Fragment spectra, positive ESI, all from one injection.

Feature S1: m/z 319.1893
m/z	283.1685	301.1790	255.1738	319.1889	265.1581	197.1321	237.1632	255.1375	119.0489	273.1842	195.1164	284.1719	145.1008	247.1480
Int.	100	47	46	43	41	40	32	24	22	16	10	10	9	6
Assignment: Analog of Zaluzanin C, 15-hydroxy (C=C1C(=O)OC2C1CCC(=C)C1CC(O)C(CO)C12); mass difference +54.0470, +C4H6. Formula C19H26O4, [M+H]+. Treat the relationship as a lead only. Eluted at 289 s.
Fragment ions: 145.1008 C11H13+ (loss of C8H14O4); 197.1321 C15H17+ (loss of C4H10O4); 237.1632 C18H21+ (loss of CH6O4); 247.1480 C19H19+ (loss of H8O4); 255.1738 C18H23O+ (loss of CH2O2 + H2O); 265.1581 C19H21O+ (loss of 3 H2O); 273.1842 C18H25O2+ (loss of CH2O2); 283.1685 C19H23O2+ (loss of 2 H2O); 301.1790 C19H25O3+ (loss of H2O); 319.1889 C19H27O4+ (precursor)

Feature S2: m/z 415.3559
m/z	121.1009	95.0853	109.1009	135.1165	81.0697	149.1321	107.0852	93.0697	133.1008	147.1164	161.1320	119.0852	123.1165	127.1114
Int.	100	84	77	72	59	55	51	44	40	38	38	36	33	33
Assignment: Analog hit: 24(S)-hydroxycholesterol | CC(C)C(O)CCC(C)C1CCC2C3CC=C4CC(O)CCC4(C)C3CCC12C | [M+H-H2O]+ | delta +30.0106 | +CH2O. Ion formula C28H47O2+. Eluted at 287 s.
Fragment ions: 81.0697 C6H9+; 93.0697 C7H9+; 95.0853 C7H11+; 107.0852 C8H11+; 109.1009 C8H13+; 119.0852 C9H11+; 123.1165 C9H15+; 127.1114 C8H15O+; 133.1008 C10H13+; 135.1165 C10H15+; 147.1164 C11H15+; 149.1321 C11H17+; 161.1320 C12H17+

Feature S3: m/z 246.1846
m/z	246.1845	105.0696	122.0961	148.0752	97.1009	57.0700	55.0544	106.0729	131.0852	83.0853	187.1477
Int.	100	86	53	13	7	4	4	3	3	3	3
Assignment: Composition C16H24NO+; not identified further. (p = 1.00). Eluted at 287 s.
Fragment ions: 55.0544 C4H7+ (loss of C12H17NO); 57.0700 C4H9+ (loss of C12H15NO); 97.1009 C7H13+ (loss of C9H11NO); 105.0696 C8H9+ (loss of C8H15NO); 122.0961 C8H12N+ (loss of C8H12O); 148.0752 C9H10NO+ (loss of C7H14); 246.1845 C16H24NO+ (precursor)

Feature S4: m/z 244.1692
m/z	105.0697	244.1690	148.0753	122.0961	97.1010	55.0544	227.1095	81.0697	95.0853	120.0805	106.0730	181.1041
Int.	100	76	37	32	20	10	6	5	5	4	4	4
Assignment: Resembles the [M+H-H2O]+ spectrum of 3-hydroxynonanoyl phenethylamine (CCCCCCC(O)CC(=O)NCCc1ccccc1, m/z 260.2009); the precursor differs by -CH4. Ion formula C16H22NO+. The link is tentative. Eluted at 269 s.
Fragment ions: 55.0544 C4H7+ (loss of C12H15NO); 81.0697 C6H9+ (loss of C10H13NO); 95.0853 C7H11+ (loss of C9H11NO); 97.1010 C7H13+ (loss of C9H9NO); 105.0697 C8H9+ (loss of C8H13NO); 122.0961 C8H12N+ (loss of C8H10O); 148.0753 C9H10NO+ (loss of C7H12); 244.1690 C16H22NO+ (precursor)

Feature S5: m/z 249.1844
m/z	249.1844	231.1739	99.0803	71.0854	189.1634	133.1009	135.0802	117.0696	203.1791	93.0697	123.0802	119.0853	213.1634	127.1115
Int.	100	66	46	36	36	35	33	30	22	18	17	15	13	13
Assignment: Composition C16H25O2+; not identified further. (p = 1.00). Eluted at 279 s.
Fragment ions: 71.0854 C5H11+ (loss of C11H14O2); 93.0697 C7H9+ (loss of C9H16O2); 99.0803 C6H11O+ (loss of C10H14O); 117.0696 C9H9+ (loss of C7H16O2); 119.0853 C9H11+ (loss of C7H14O2); 123.0802 C8H11O+ (loss of C8H14O); 127.1115 C8H15O+ (loss of C8H10O); 133.1009 C10H13+ (loss of C6H12O2); 135.0802 C9H11O+ (loss of C7H14O); 189.1634 C14H21+ (loss of C2H4O2); 203.1791 C15H23+ (loss of CH2O2); 213.1634 C16H21+ (loss of 2 H2O); 231.1739 C16H23O+ (loss of H2O); 249.1844 C16H25O2+ (precursor)

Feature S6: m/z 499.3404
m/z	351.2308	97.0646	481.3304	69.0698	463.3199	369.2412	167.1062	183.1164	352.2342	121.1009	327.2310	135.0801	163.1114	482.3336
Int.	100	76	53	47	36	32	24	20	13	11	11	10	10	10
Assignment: Composition C31H47O5+; not identified further. (p = 1.00). Eluted at 272 s.
Fragment ions: 69.0698 C5H9+; 97.0646 C6H9O+; 135.0801 C9H11O+; 163.1114 C11H15O+; 167.1062 C10H15O2+; 183.1164 C14H15+; 327.2310 C22H31O2+ (loss of C9H16O3); 351.2308 C24H31O2+ (loss of C7H16O3); 369.2412 C24H33O3+ (loss of C7H14O2); 463.3199 C31H43O3+ (loss of 2 H2O); 481.3304 C31H45O4+ (loss of H2O)

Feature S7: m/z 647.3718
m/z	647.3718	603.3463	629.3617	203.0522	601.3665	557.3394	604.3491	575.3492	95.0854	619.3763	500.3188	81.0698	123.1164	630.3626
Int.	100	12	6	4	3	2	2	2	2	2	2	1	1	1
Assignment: C30H52N6NaO8+; most likely C30H52N6O8 as [M+Na]+. No structure assigned. Class: Carboxylic acids and derivatives. (p = 0.93). Eluted at 284 s.
Fragment ions: 81.0698 C6H9+; 95.0854 C7H11+; 123.1164 C9H15+; 557.3394 C27H46N6NaO5+ (loss of C3H6O3); 601.3665 C29H50N6NaO6+ (loss of CH2O2); 603.3463 C28H48N6NaO7+ (loss of C2H4O); 619.3763 C29H52N6NaO7+ (loss of CO); 629.3617 C30H50N6NaO7+ (loss of H2O); 647.3718 C30H52N6NaO8+ (precursor)

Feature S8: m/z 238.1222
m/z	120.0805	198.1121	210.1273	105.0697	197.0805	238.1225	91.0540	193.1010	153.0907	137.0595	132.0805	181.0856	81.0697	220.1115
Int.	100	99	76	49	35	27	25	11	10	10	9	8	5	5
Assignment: Composition C16H16NO+; not identified further. (p = 0.94). Eluted at 269 s.
Candidates for C16H17NO2 [M+H-H2O]+, with the chance of each: 24% 2-hydroxy-2-phenyl-N-(2-phenylethyl)acetamide, O=C(NCCc1ccccc1)C(O)c1ccccc1; 76% none of these
Fragment ions: 81.0697 C6H9+ (loss of C10H7NO); 91.0540 C7H7+ (loss of C9H9NO); 105.0697 C8H9+ (loss of C8H7NO); 120.0805 C8H10N+ (loss of C8H6O); 132.0805 C9H10N+ (loss of C7H6O); 193.1010 C15H13+ (loss of CH3NO); 210.1273 C15H16N+ (loss of CO); 220.1115 C16H14N+ (loss of H2O); 238.1225 C16H16NO+ (precursor)

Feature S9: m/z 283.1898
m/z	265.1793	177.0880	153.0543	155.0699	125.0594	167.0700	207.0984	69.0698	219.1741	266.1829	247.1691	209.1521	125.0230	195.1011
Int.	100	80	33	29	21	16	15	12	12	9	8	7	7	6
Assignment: C16H27O4+; most likely C16H26O4 as [M+H]+. No structure assigned. (p = 1.00). Eluted at 273 s.
Fragment ions: 69.0698 C5H9+; 125.0230 C6H5O3+ (loss of C10H22O); 125.0594 C7H9O2+ (loss of C9H18O2); 153.0543 C8H9O3+ (loss of C8H18O); 155.0699 C8H11O3+ (loss of C8H16O); 167.0700 C9H11O3+ (loss of C7H16O); 195.1011 C11H15O3+ (loss of C5H12O); 219.1741 C15H23O+ (loss of CH2O2 + H2O); 247.1691 C16H23O2+ (loss of 2 H2O); 265.1793 C16H25O3+ (loss of H2O)

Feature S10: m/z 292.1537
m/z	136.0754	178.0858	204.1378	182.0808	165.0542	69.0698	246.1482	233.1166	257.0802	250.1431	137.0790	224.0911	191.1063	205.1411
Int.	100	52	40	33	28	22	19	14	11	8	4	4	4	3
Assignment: C16H22NO4+; most likely C16H21NO4 as [M+H]+. No structure assigned. Class: Carboxylic acids and derivatives. (p = 0.94). Eluted at 278 s.
Candidates for C16H21NO4 [M+H]+, with the chance of each: 45% Tyrosine, N-acetyl-O-(3-methyl-2-butenyl)-, CC(=O)NC(Cc1ccc(OCC=C(C)C)cc1)C(=O)O; 5% CCCCC=CC(=O)NC(Cc1ccc(O)cc1)C(=O)O (in silico); 50% none of these
Fragment ions: 69.0698 C5H9+; 136.0754 C8H10NO+ (loss of C8H12O3); 165.0542 C9H9O3+ (loss of C7H13NO); 178.0858 C10H12NO2+ (loss of C6H10O2); 182.0808 C9H12NO3+ (loss of C7H10O); 204.1378 C13H18NO+ (loss of C3H4O3); 224.0911 C11H14NO4+ (loss of C5H8); 233.1166 C14H17O3+ (loss of C2H5NO); 246.1482 C15H20NO2+ (loss of CH2O2); 250.1431 C14H20NO3+ (loss of C2H2O)

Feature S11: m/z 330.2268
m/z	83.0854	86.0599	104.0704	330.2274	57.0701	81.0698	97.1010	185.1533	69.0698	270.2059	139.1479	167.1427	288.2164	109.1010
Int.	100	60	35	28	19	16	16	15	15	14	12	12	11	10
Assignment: C17H32NO5+; most likely C17H31NO5 as [M+H]+. No structure assigned. (p = 0.96). Eluted at 282 s.
Fragment ions: 57.0701 C4H9+; 69.0698 C5H9+; 81.0698 C6H9+; 83.0854 C6H11+; 86.0599 C4H8NO+; 97.1010 C7H13+; 104.0704 C4H10NO2+; 109.1010 C8H13+; 139.1479 C10H19+ (loss of C7H13NO5); 167.1427 C11H19O+ (loss of C6H13NO4); 185.1533 C11H21O2+ (loss of C6H11NO3); 270.2059 C15H28NO3+ (loss of C2H4O2); 288.2164 C15H30NO4+ (loss of C2H2O); 330.2274 C17H32NO5+ (precursor)

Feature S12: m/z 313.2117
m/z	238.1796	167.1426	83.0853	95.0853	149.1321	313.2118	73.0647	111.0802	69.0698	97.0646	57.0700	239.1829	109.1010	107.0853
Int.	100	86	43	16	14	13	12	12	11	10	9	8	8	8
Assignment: Composition C16H29N2O4+; not identified further. Class: Carboxylic acids and derivatives. (p = 0.97). Eluted at 290 s.
Fragment ions: 57.0700 C4H9+; 69.0698 C5H9+; 73.0647 C4H9O+; 83.0853 C6H11+; 95.0853 C7H11+; 97.0646 C6H9O+; 107.0853 C8H11+; 109.1010 C8H13+; 111.0802 C7H11O+; 149.1321 C11H17+ (loss of C5H12N2O4); 167.1426 C11H19O+ (loss of C5H10N2O3); 238.1796 C14H24NO2+ (loss of C2H5NO2); 313.2118 C16H29N2O4+ (precursor)

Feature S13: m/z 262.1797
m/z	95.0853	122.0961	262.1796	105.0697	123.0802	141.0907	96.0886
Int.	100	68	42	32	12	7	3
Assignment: Composition C16H24NO2+; not identified further. (p = 1.00). Eluted at 275 s.
Fragment ions: 95.0853 C7H11+ (loss of C9H13NO2); 105.0697 C8H9+ (loss of C8H15NO2); 122.0961 C8H12N+ (loss of C8H12O2); 123.0802 C8H11O+ (loss of C8H13NO); 141.0907 C8H13O2+ (loss of C8H11N); 262.1796 C16H24NO2+ (precursor)

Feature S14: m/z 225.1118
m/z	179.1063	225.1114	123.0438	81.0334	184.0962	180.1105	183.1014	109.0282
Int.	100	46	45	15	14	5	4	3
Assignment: C12H17O4+; most likely C12H16O4 as [M+H]+. No structure assigned. (p = 0.96). Eluted at 282 s.
Fragment ions: 81.0334 C5H5O+ (loss of C7H12O3); 123.0438 C7H7O2+ (loss of C5H10O2); 179.1063 C11H15O2+ (loss of CH2O2); 183.1014 C10H15O3+ (loss of C2H2O); 225.1114 C12H17O4+ (precursor)

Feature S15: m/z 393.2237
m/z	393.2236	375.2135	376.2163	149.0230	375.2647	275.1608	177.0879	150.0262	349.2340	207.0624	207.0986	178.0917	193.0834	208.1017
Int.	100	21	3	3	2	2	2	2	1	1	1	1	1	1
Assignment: C20H34NaO6+; most likely C20H34O6 as [M+Na]+. No structure assigned. (p = 0.97). Eluted at 269 s.
Fragment ions: 149.0230 C8H5O3+; 177.0879 C9H14NaO2+; 193.0834 C9H14NaO3+; 207.0624 C9H12NaO4+ (loss of C11H22O2); 207.0986 C10H16NaO3+ (loss of C10H18O3); 275.1608 C15H24NaO3+ (loss of C5H10O3); 349.2340 C19H34NaO4+ (loss of CO2); 375.2135 C20H32NaO5+ (loss of H2O); 393.2236 C20H34NaO6+ (precursor)

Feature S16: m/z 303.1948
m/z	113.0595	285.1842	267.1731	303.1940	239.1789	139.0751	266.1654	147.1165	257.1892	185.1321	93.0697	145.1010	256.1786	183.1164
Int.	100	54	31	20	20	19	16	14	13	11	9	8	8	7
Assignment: Composition C19H27O3+; not identified further. (p = 1.00). Eluted at 290 s.
Fragment ions: 93.0697 C7H9+; 113.0595 C6H9O2+ (loss of C13H18O); 139.0751 C8H11O2+ (loss of C11H16O); 145.1010 C11H13+ (loss of C8H14O3); 147.1165 C11H15+ (loss of C8H12O3); 183.1164 C14H15+ (loss of C5H12O3); 185.1321 C14H17+ (loss of C5H10O3); 239.1789 C18H23+ (loss of CH2O2 + H2O); 257.1892 C18H25O+ (loss of CH2O2); 266.1654 C19H22O+•; 267.1731 C19H23O+ (loss of 2 H2O); 285.1842 C19H25O2+ (loss of H2O); 303.1940 C19H27O3+ (precursor)

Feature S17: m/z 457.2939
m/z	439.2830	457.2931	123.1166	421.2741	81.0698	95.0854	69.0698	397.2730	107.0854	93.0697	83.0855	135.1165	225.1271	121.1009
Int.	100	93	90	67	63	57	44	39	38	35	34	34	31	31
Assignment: Level 4: C28H41O5+. Eluted at 276 s.
Fragment ions: 69.0698 C5H9+; 81.0698 C6H9+; 83.0855 C6H11+; 93.0697 C7H9+; 95.0854 C7H11+; 107.0854 C8H11+; 123.1166 C9H15+; 135.1165 C10H15+; 225.1271 C16H17O+; 397.2730 C26H37O3+ (loss of C2H4O2); 421.2741 C28H37O3+ (loss of 2 H2O); 439.2830 C28H39O4+ (loss of H2O); 457.2931 C28H41O5+ (precursor)

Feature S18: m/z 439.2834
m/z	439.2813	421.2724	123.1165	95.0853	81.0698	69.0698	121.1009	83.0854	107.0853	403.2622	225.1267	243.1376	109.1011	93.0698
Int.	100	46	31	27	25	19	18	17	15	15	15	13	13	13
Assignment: Precursor ion composition C28H39O4+; no structure assigned. May be an in-source fragment of S17. Eluted at 274 s.
Fragment ions: 69.0698 C5H9+; 81.0698 C6H9+; 83.0854 C6H11+; 93.0698 C7H9+; 95.0853 C7H11+; 107.0853 C8H11+; 109.1011 C8H13+; 123.1165 C9H15+; 225.1267 C16H17O+; 243.1376 C16H19O2+ (loss of C12H20O2); 403.2622 C28H35O2+ (loss of 2 H2O); 421.2724 C28H37O3+ (loss of H2O); 439.2813 C28H39O4+ (precursor)

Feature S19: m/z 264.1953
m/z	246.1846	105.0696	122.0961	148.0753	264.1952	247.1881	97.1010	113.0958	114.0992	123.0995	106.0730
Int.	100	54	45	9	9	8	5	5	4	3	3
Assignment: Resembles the [M+H]+ spectrum of 3-hydroxylauroyl phenethylamine (CCCCCCCCCC(O)CC(=O)NCCc1ccccc1, m/z 320.2584); the precursor differs by -C4H8. Formula C16H25NO2, [M+H]+. Probably C4H8 fewer (shorter chain); the site is not known. Treat the relationship as a lead only. Eluted at 288 s.
Fragment ions: 97.1010 C7H13+ (loss of C9H13NO2); 105.0696 C8H9+ (loss of C8H17NO2); 122.0961 C8H12N+ (loss of C8H14O2); 148.0753 C9H10NO+ (loss of C7H16O); 246.1846 C16H24NO+ (loss of H2O); 264.1952 C16H26NO2+ (precursor)

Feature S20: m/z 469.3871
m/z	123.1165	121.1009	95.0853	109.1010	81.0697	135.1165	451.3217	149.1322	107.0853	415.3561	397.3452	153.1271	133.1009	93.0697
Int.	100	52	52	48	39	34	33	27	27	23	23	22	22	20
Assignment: Best ion formula, uncertain: C28H53O5+. Another ion of the same compound would help confirm this. (p = 0.72). Eluted at 288 s.
Fragment ions: 81.0697 C6H9+; 93.0697 C7H9+; 95.0853 C7H11+; 107.0853 C8H11+; 109.1010 C8H13+; 123.1165 C9H15+; 133.1009 C10H13+; 135.1165 C10H15+; 149.1322 C11H17+; 153.1271 C10H17O+; 397.3452 C28H45O+ (loss of H8O4); 415.3561 C28H47O2+ (loss of 3 H2O)

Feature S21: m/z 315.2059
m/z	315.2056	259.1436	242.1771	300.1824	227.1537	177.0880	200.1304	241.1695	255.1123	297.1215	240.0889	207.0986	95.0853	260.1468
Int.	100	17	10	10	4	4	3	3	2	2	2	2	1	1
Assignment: Composition C19H27N2O2+; not identified further. (p = 0.99). Eluted at 271 s.
Fragment ions: 95.0853 C7H11+; 200.1304 C13H16N2+•; 227.1537 C15H19N2+ (loss of C4H8O2); 241.1695 C16H21N2+ (loss of C3H6O2); 242.1771 C16H22N2+•; 259.1436 C15H19N2O2+ (loss of C4H8); 300.1824 C18H24N2O2+•; 315.2056 C19H27N2O2+ (precursor)

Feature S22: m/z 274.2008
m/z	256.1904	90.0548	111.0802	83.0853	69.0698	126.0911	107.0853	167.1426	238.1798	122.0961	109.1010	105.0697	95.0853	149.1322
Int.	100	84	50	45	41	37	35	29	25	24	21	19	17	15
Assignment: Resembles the [M+H]+ spectrum of 3-hydroxyundecanoyl glycine (CCCCCCCCC(O)CC(=O)NCC(=O)O, m/z 260.1856); the precursor differs by +CH2. Likely C14H27NO4, observed as [M+H]+. The scaffold is a hypothesis. Eluted at 270 s.
Fragment ions: 69.0698 C5H9+; 83.0853 C6H11+ (loss of C8H17NO4); 90.0548 C3H8NO2+ (loss of C11H20O2); 95.0853 C7H11+ (loss of C7H17NO4); 107.0853 C8H11+ (loss of C6H17NO4); 109.1010 C8H13+ (loss of C6H15NO4); 111.0802 C7H11O+ (loss of C7H17NO3); 149.1322 C11H17+ (loss of C3H11NO4); 167.1426 C11H19O+ (loss of C3H9NO3); 256.1904 C14H26NO3+ (loss of H2O)

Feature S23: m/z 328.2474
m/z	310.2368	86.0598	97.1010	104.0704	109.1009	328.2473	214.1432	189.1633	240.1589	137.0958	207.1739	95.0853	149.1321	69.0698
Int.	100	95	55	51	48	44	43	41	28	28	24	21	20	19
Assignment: C18H34NO4+; most likely C18H33NO4 as [M+H]+. No structure assigned. (p = 0.82). Eluted at 268 s.
Fragment ions: 69.0698 C5H9+; 86.0598 C4H8NO+; 95.0853 C7H11+; 97.1010 C7H13+; 104.0704 C4H10NO2+; 109.1009 C8H13+; 137.0958 C9H13O+ (loss of C9H21NO3); 149.1321 C11H17+ (loss of C7H17NO4); 207.1739 C14H23O+ (loss of C4H11NO3); 214.1432 C11H20NO3+ (loss of C7H14O); 240.1589 C13H22NO3+ (loss of C5H12O); 310.2368 C18H32NO3+ (loss of H2O); 328.2473 C18H34NO4+ (precursor)

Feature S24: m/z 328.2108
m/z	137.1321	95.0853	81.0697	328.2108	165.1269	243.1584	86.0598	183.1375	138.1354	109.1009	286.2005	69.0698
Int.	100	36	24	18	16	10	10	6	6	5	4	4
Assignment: Composition C17H30NO5+; not identified further. (p = 0.99). Eluted at 286 s.
Fragment ions: 81.0697 C6H9+; 86.0598 C4H8NO+; 95.0853 C7H11+; 109.1009 C8H13+; 137.1321 C10H17+ (loss of C7H13NO5); 165.1269 C11H17O+ (loss of C6H13NO4); 183.1375 C11H19O2+ (loss of C6H11NO3); 243.1584 C13H23O4+ (loss of C4H7NO); 286.2005 C15H28NO4+ (loss of C2H2O); 328.2108 C17H30NO5+ (precursor)

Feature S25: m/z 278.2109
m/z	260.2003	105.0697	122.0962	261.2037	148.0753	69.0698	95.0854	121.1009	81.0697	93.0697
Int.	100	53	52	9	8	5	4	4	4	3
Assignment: C17H28NO2+; most likely C17H27NO2 as [M+H]+. No structure assigned. Class: Fatty Acyls. (p = 0.96). Eluted at 283 s.
Fragment ions: 69.0698 C5H9+; 95.0854 C7H11+ (loss of C10H17NO2); 105.0697 C8H9+ (loss of C9H19NO2); 122.0962 C8H12N+ (loss of C9H16O2); 148.0753 C9H10NO+ (loss of C8H18O); 260.2003 C17H26NO+ (loss of H2O)

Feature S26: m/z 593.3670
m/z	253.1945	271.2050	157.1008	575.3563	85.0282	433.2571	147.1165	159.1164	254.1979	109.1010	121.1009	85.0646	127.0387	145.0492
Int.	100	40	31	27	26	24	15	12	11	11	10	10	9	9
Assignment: Composition C33H53O9+; not identified further. Class: Steroids and steroid derivatives. (p = 1.00). Eluted at 278 s.
Fragment ions: 85.0282 C4H5O2+; 85.0646 C5H9O+; 109.1010 C8H13+; 127.0387 C6H7O3+; 145.0492 C6H9O4+; 147.1165 C11H15+; 157.1008 C12H13+; 159.1164 C12H15+; 253.1945 C19H25+; 271.2050 C19H27O+; 433.2571 C25H37O6+ (loss of C8H16O3); 575.3563 C33H51O8+ (loss of H2O)

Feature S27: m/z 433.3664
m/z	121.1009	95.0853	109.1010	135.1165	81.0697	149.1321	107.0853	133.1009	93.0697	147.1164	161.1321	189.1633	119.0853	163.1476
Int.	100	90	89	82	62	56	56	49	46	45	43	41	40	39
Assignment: Composition C28H49O3+; not identified further. (p = 0.98). Eluted at 288 s.
Fragment ions: 81.0697 C6H9+; 93.0697 C7H9+; 95.0853 C7H11+; 107.0853 C8H11+; 109.1010 C8H13+; 119.0853 C9H11+; 133.1009 C10H13+; 135.1165 C10H15+; 147.1164 C11H15+; 149.1321 C11H17+; 161.1321 C12H17+; 163.1476 C12H19+; 189.1633 C14H21+

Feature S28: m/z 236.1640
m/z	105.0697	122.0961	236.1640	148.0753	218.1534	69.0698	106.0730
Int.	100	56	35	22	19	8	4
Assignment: Composition C14H22NO2+; not identified further. (p = 1.00). Eluted at 280 s.
Fragment ions: 69.0698 C5H9+ (loss of C9H13NO2); 105.0697 C8H9+ (loss of C6H13NO2); 122.0961 C8H12N+ (loss of C6H10O2); 148.0753 C9H10NO+ (loss of C5H12O); 218.1534 C14H20NO+ (loss of H2O); 236.1640 C14H22NO2+ (precursor)

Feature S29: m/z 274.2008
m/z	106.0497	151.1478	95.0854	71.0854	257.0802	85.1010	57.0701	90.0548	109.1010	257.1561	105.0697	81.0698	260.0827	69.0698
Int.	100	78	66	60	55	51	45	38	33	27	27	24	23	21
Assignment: C14H28NO4+; most likely C14H27NO4 as [M+H]+. No structure assigned. Class: Carboxylic acids and derivatives. (p = 0.99). Eluted at 291 s.
Fragment ions: 57.0701 C4H9+; 69.0698 C5H9+; 71.0854 C5H11+; 81.0698 C6H9+ (loss of C8H19NO4); 85.1010 C6H13+ (loss of C8H15NO4); 90.0548 C3H8NO2+ (loss of C11H20O2); 95.0854 C7H11+ (loss of C7H17NO4); 105.0697 C8H9+ (loss of C6H19NO4); 106.0497 C3H8NO3+ (loss of C11H20O); 109.1010 C8H13+ (loss of C6H15NO4); 151.1478 C11H19+ (loss of C3H9NO4)

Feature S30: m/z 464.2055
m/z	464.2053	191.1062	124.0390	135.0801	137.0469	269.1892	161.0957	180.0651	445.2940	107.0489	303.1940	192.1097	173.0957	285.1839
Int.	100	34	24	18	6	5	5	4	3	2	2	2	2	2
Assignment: Level 4: C27H30NO6+. Eluted at 277 s.
Fragment ions: 107.0489 C7H7O+; 124.0390 C6H6NO2+; 135.0801 C9H11O+; 137.0469 C7H7NO2+•; 161.0957 C11H13O+; 173.0957 C12H13O+; 180.0651 C9H10NO3+; 191.1062 C12H15O2+; 269.1892 C19H25O+ (loss of C8H5NO5); 285.1839 C19H25O2+ (loss of C8H5NO4); 464.2053 C27H30NO6+ (precursor)

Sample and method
Organism or sample type: Alternaria
Mass spectrometer: Q Exactive
Preparation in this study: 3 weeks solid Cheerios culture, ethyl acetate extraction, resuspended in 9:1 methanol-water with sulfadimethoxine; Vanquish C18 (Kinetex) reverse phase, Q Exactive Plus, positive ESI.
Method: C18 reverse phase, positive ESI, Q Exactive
Time: 3 weeks
Extract: ethyl acetate
Material: fungal culture extract
Data set: Chemical and Genetic Fungal Diversity
